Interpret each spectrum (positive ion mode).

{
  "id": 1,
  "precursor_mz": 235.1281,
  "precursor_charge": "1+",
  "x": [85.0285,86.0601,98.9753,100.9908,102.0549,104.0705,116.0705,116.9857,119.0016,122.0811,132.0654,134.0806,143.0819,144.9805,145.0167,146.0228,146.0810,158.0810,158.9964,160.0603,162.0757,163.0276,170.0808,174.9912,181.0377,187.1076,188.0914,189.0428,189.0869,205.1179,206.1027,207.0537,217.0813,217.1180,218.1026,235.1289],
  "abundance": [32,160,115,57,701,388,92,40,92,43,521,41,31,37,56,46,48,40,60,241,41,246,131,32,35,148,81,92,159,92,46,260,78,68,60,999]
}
Ion formula C9H19N2O5+; adduct and structure open. (p = 0.99). RT 0.4 min.
Peak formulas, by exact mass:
- m/z 235.1289 C9H19N2O5+ (precursor)
- m/z 218.1026 C9H16NO5+ loss of NH3
- m/z 217.1180 C9H17N2O4+ loss of H2O
- m/z 206.1027 C8H16NO5+ loss of CH3N
- m/z 205.1179 C8H17N2O4+ loss of CH2O
- m/z 189.0869 C7H13N2O4+ loss of C2H6O
- m/z 188.0914 C8H14NO4+ loss of CH5NO
- m/z 187.1076 C8H15N2O3+ loss of CH4O2
- m/z 170.0808 C8H12NO3+ loss of CH7NO2
- m/z 162.0757 C6H12NO4+ loss of C3H7NO
- m/z 160.0603 C6H10NO4+ loss of C3H9NO
- m/z 158.0810 C7H12NO3+ loss of C2H7NO2
- m/z 146.0810 C6H12NO3+ loss of C3H7NO2
- m/z 143.0819 C6H11N2O2+ loss of C3H8O3
- m/z 134.0806 C5H12NO3+
- m/z 132.0654 C5H10NO3+
- m/z 122.0811 C4H12NO3+
- m/z 116.0705 C5H10NO2+
- m/z 104.0705 C4H10NO2+
- m/z 102.0549 C4H8NO2+
- m/z 86.0601 C4H8NO+
- m/z 85.0285 C4H5O2+

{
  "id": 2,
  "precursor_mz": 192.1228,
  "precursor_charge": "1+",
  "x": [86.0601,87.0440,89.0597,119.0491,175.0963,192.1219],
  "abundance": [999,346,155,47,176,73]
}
Ion formula C8H18NO4+; adduct and structure open. (p = 1.00). RT 0.5 min.
Peak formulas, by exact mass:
- m/z 192.1219 C8H18NO4+ (precursor)
- m/z 175.0963 C8H15O4+ loss of NH3
- m/z 89.0597 C4H9O2+
- m/z 87.0440 C4H7O2+
- m/z 86.0601 C4H8NO+

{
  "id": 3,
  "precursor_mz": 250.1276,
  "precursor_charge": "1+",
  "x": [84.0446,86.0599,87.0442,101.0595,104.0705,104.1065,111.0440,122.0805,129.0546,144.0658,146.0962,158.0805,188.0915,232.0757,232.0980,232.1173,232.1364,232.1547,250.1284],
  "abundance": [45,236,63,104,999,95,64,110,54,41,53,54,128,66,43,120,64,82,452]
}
Ion C10H20NO6+, likely [M+H]+ of C10H19NO6; structure open. (p = 0.84). RT 0.5 min.
Peak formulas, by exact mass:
- m/z 250.1284 C10H20NO6+ (precursor)
- m/z 232.1173 C10H18NO5+ loss of H2O
- m/z 188.0915 C8H14NO4+ loss of C2H6O2
- m/z 158.0805 C7H12NO3+ loss of C3H8O3
- m/z 144.0658 C6H10NO3+
- m/z 129.0546 C6H9O3+
- m/z 122.0805 C4H12NO3+
- m/z 111.0440 C6H7O2+
- m/z 104.1065 C5H14NO+
- m/z 104.0705 C4H10NO2+
- m/z 101.0595 C5H9O2+
- m/z 87.0442 C4H7O2+
- m/z 86.0599 C4H8NO+
- m/z 84.0446 C4H6NO+

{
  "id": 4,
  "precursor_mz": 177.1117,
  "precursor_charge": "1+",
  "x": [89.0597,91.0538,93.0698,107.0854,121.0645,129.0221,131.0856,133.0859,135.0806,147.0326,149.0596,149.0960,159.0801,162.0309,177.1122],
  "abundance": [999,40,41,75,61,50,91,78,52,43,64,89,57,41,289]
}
Ion formula C8H17O4+; adduct and structure open. (p = 0.94). RT 1.0 min.
Peak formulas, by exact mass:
- m/z 177.1122 C8H17O4+ (precursor)
- m/z 133.0859 C6H13O3+ loss of C2H4O
- m/z 93.0698 C7H9+ loss of CH8O4
- m/z 91.0538 C7H7+ loss of CH10O4
- m/z 89.0597 C4H9O2+ loss of C4H8O2

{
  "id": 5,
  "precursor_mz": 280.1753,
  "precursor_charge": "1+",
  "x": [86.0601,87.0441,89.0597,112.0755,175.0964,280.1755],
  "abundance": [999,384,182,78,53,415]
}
Ion formula C12H26NO6+; adduct and structure open. (p = 0.96). RT 1.1 min.
Peak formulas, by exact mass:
- m/z 280.1755 C12H26NO6+ (precursor)
- m/z 175.0964 C8H15O4+
- m/z 112.0755 C6H10NO+
- m/z 89.0597 C4H9O2+
- m/z 87.0441 C4H7O2+
- m/z 86.0601 C4H8NO+

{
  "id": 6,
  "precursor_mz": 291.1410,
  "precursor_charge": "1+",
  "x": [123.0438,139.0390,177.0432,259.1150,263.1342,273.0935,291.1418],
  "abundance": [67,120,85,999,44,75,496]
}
Ion formula C11H24NaO7+; adduct and structure open. Another ion of the same compound would help confirm this. (p = 0.92). RT 1.1 min.
Peak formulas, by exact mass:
- m/z 291.1418 C11H24NaO7+ (precursor)
- m/z 259.1150 C10H20NaO6+ loss of CH4O
- m/z 139.0390 C7H7O3+
- m/z 123.0438 C7H7O2+

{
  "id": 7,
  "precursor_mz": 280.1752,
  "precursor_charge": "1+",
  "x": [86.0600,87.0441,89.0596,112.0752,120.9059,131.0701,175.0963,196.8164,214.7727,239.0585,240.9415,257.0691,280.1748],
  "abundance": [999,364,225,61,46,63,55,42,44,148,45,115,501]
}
Ion C12H26NO6+, likely [M+H]+ of C12H25NO6; structure open. (p = 0.94). RT 1.4 min.
Peak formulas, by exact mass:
- m/z 280.1748 C12H26NO6+ (precursor)
- m/z 175.0963 C8H15O4+
- m/z 131.0701 C6H11O3+
- m/z 112.0752 C6H10NO+
- m/z 89.0596 C4H9O2+
- m/z 87.0441 C4H7O2+
- m/z 86.0600 C4H8NO+
Possible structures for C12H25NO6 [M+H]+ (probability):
- NCCCC(=O)OCCOCCOCCOCCO: 36%
- CC(=O)NCCOCCOCCOCCOCCO (in silico): 8%
- 4-[2-[2-[2-(2-hydroxyethoxy)ethoxy]ethoxy]ethoxy]butanamide, NC(=O)CCCOCCOCCOCCOCCO: 5%
- something else: 51%

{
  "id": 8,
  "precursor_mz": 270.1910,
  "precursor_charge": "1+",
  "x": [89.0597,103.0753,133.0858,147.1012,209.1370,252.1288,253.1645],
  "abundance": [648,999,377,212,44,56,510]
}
[M+NH4]+ of C11H24O6: 2,5,8,11,14-Pentaoxahexadecan-16-ol, COCCOCCOCCOCCOCCO. (p = 0.95). RT 2.1 min.
Peak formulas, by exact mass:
- m/z 253.1645 C11H25O6+ loss of NH3
- m/z 147.1012 C7H15O3+
- m/z 133.0858 C6H13O3+
- m/z 103.0753 C5H11O2+
- m/z 89.0597 C4H9O2+
Possible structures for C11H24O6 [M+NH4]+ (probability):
- 2,5,8,11,14-Pentaoxahexadecan-16-ol, COCCOCCOCCOCCOCCO: 95%
- something else: 5%

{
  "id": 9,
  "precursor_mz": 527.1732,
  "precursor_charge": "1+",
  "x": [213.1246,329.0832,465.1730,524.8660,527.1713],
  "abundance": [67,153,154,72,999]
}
Ion formula C22H32NaO13+; adduct and structure open. (p = 0.93). RT 2.4 min.
Peak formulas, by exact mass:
- m/z 527.1713 C22H32NaO13+ (precursor)
- m/z 465.1730 C21H30NaO10+ loss of CH2O3
- m/z 329.0832 C12H18NaO9+
- m/z 213.1246 C13H18NaO+

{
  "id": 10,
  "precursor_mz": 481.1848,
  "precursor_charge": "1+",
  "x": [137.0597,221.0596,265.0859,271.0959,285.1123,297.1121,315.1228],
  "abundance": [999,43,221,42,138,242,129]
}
Ion formula probably C27H29O8+. (p = 0.86). RT 2.6 min.
Peak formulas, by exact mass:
- m/z 315.1228 C18H19O5+
- m/z 297.1121 C18H17O4+
- m/z 285.1123 C17H17O4+
- m/z 271.0959 C16H15O4+
- m/z 265.0859 C17H13O3+
- m/z 221.0596 C15H9O2+
- m/z 137.0597 C8H9O2+

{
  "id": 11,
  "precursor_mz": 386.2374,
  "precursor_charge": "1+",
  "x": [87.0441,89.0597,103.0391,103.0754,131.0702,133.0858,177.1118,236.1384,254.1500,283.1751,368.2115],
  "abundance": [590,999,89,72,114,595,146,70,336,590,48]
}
Ion C16H36NO9+, likely [M+NH4]+ of C16H32O9; structure open. (p = 0.93). RT 2.6 min.
Peak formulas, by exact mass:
- m/z 283.1751 C12H27O7+
- m/z 254.1500 C14H22O4+•
- m/z 177.1118 C8H17O4+
- m/z 133.0858 C6H13O3+
- m/z 131.0702 C6H11O3+
- m/z 103.0754 C5H11O2+
- m/z 103.0391 C4H7O3+
- m/z 89.0597 C4H9O2+
- m/z 87.0441 C4H7O2+
Possible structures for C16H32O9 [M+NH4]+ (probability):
- COC(=O)CCOCCOCCOCCOCCOCCOCCO: 13%
- something else: 87%

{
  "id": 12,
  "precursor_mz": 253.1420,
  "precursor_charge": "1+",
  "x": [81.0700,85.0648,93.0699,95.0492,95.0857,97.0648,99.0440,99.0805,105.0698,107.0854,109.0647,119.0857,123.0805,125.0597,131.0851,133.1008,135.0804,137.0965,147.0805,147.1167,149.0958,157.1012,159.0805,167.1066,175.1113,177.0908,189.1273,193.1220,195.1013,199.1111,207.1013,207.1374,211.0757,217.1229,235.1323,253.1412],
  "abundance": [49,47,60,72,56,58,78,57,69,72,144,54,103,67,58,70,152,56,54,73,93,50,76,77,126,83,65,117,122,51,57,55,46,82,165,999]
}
Not annotated. RT 2.6 min.

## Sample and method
Species named by the depositors: Homo sapiens
MS platform: Q Exactive
Study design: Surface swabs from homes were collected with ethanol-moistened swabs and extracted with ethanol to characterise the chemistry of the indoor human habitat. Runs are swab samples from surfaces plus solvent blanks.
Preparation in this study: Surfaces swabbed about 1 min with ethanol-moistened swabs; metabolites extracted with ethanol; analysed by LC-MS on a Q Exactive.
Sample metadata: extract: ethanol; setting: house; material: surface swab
Study: Homechem LCMS data
Accession: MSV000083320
